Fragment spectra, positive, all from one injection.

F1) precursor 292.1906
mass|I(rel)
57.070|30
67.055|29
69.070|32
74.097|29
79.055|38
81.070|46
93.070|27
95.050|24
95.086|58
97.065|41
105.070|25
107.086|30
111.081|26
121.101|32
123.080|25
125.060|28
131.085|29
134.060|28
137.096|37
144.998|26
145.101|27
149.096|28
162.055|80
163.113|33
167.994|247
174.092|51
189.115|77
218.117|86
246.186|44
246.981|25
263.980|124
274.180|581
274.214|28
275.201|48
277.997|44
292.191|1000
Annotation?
Likely formula C17H25NO3 ([M+H]+, ion C17H26NO3+). Retention time: 6.2 min.
Annotated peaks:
m/z 57.070 C4H9+
m/z 67.055 C5H7+
m/z 69.070 C5H9+
m/z 74.097 C4H12N+
m/z 79.055 C6H7+
m/z 81.070 C6H9+
m/z 93.070 C7H9+
m/z 95.050 C6H7O+
m/z 95.086 C7H11+
m/z 97.065 C6H9O+
m/z 105.070 C8H9+
m/z 107.086 C8H11+
m/z 111.081 C7H11O+
m/z 121.101 C9H13+
m/z 123.080 C8H11O+
m/z 125.060 C7H9O2+
m/z 131.085 C10H11+
m/z 134.060 C8H8NO+
m/z 137.096 C9H13O+
m/z 145.101 C11H13+
m/z 149.096 C10H13O+
m/z 162.055 C9H8NO2+
m/z 163.113 C11H15O+
m/z 174.092 C11H12NO+
m/z 189.115 C12H15NO+•
m/z 218.117 C13H16NO2+ (loss of C4H10O)
m/z 246.186 C16H24NO+ (loss of CH2O2)
m/z 274.180 C17H24NO2+ (loss of H2O)
m/z 292.191 precursor

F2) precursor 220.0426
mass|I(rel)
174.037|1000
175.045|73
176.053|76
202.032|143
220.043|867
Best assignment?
Likely formula C11H9NO2S ([M+H]+, ion C11H10NO2S+). Retention time: 6.2 min.
Annotated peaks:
m/z 174.037 C10H8NS+ (loss of CH2O2)
m/z 176.053 C10H10NS+ (loss of CO2)
m/z 202.032 C11H8NOS+ (loss of H2O)
m/z 220.043 precursor
Chance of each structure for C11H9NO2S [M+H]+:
13% 2-(8-quinolinylthio)acetic acid, O=C(O)CSc1cccc2cccnc12
5% 4-(1,3-benzothiazol-2-yl)but-3-enoic acid, O=C(O)CC=Cc1nc2ccccc2s1
82% other

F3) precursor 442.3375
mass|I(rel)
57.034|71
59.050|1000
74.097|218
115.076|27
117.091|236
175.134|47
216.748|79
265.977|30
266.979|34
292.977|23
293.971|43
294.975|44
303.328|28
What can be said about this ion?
The ion is C21H48NO8+. Class: Organooxygen compounds. Retention time: 6.1 min.
Annotated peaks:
m/z 57.034 C3H5O+
m/z 59.050 C3H7O+
m/z 117.091 C6H13O2+
m/z 175.134 C9H19O3+

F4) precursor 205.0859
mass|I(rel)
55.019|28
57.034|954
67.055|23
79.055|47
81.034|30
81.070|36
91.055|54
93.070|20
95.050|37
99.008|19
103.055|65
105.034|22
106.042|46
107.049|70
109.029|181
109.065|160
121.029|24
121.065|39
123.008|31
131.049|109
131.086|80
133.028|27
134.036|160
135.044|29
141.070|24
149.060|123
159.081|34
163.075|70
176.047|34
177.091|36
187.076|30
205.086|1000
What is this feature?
The ion is C12H13O3+. Retention time: 6.2 min.
Annotated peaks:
m/z 57.034 C3H5O+
m/z 79.055 C6H7+
m/z 91.055 C7H7+
m/z 103.055 C8H7+
m/z 107.049 C7H7O+ (loss of C5H6O2)
m/z 109.029 C6H5O2+ (loss of C6H8O)
m/z 109.065 C7H9O+ (loss of C5H4O2)
m/z 121.065 C8H9O+ (loss of C4H4O2)
m/z 131.049 C9H7O+ (loss of C3H6O2)
m/z 131.086 C10H11+ (loss of C2H2O3)
m/z 134.036 C8H6O2+•
m/z 149.060 C9H9O2+ (loss of C3H4O)
m/z 163.075 C10H11O2+ (loss of C2H2O)
m/z 205.086 precursor

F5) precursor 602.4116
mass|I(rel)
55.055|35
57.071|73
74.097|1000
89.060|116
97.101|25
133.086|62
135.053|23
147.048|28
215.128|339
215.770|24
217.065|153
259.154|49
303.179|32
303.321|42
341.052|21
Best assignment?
The ion is C28H60NO12+. This ion alone may not settle the call. Retention time: 6.1 min.
Annotated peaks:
m/z 57.071 C4H9+
m/z 74.097 C4H12N+
m/z 89.060 C4H9O2+
m/z 133.086 C6H13O3+
m/z 215.128 C11H19O4+
m/z 217.065 C16H9O+
m/z 259.154 C13H23O5+

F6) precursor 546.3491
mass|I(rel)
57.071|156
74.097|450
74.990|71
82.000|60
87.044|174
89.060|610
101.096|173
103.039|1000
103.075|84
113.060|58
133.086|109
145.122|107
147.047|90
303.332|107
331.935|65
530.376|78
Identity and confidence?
The ion is C24H52NO12+. Retention time: 6.1 min.
Annotated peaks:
m/z 57.071 C4H9+
m/z 87.044 C4H7O2+
m/z 89.060 C4H9O2+
m/z 101.096 C6H13O+
m/z 103.039 C4H7O3+
m/z 103.075 C5H11O2+
m/z 113.060 C6H9O2+
m/z 133.086 C6H13O3+
m/z 145.122 C8H17O2+

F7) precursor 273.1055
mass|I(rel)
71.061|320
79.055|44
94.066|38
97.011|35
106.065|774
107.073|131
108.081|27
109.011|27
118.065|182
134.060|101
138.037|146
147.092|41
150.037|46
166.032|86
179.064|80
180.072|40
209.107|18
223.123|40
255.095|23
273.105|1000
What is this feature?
Likely formula C15H16N2OS ([M+H]+, ion C15H17N2OS+). Retention time: 6.2 min.
Annotated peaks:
m/z 71.061 C3H7N2+
m/z 79.055 C6H7+
m/z 94.066 C6H8N+
m/z 97.011 C5H5S+
m/z 106.065 C7H8N+
m/z 107.073 C7H9N+•
m/z 118.065 C8H8N+
m/z 134.060 C8H8NO+
m/z 138.037 C7H8NS+
m/z 147.092 C9H11N2+
m/z 150.037 C8H8NS+
m/z 166.032 C8H8NOS+
m/z 179.064 C9H11N2S+ (loss of C6H6O)
m/z 223.123 C15H15N2+ (loss of H2OS)
m/z 273.105 precursor

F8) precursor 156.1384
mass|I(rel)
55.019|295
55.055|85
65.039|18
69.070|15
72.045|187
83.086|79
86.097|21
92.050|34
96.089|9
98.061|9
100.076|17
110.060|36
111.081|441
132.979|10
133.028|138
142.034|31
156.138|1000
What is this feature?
Likely formula C9H17NO ([M+H]+, ion C9H18NO+). Retention time: 6.2 min.
Annotated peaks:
m/z 55.019 C3H3O+
m/z 55.055 C4H7+
m/z 65.039 C5H5+ (loss of C4H13NO)
m/z 72.045 C3H6NO+ (loss of C6H12)
m/z 83.086 C6H11+ (loss of C3H7NO)
m/z 86.097 C5H12N+ (loss of C4H6O)
m/z 111.081 C7H11O+ (loss of C2H7N)
m/z 156.138 precursor
Chance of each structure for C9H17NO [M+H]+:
34% N,N-dimethylhept-2-enamide, CCCCC=CC(=O)N(C)C
66% other

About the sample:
MS platform: Q Exactive HF
Preparation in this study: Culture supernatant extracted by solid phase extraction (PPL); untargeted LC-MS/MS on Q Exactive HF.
Study design: Exo-metabolomics of culture supernatant from iron oxidizing bacteria, compared with medium blanks. Supernatants were solid phase extracted and analysed by untargeted LC-MS/MS.
Material: culture supernatant
Extract: solid phase extraction (PPL)
Project: Iron Oxidizing Bacteria Exo-Metabolomics
Keywords: Non-targeted Metabolomics, Iron Oxidizing Bacteria, Exo-Metabolome
MassIVE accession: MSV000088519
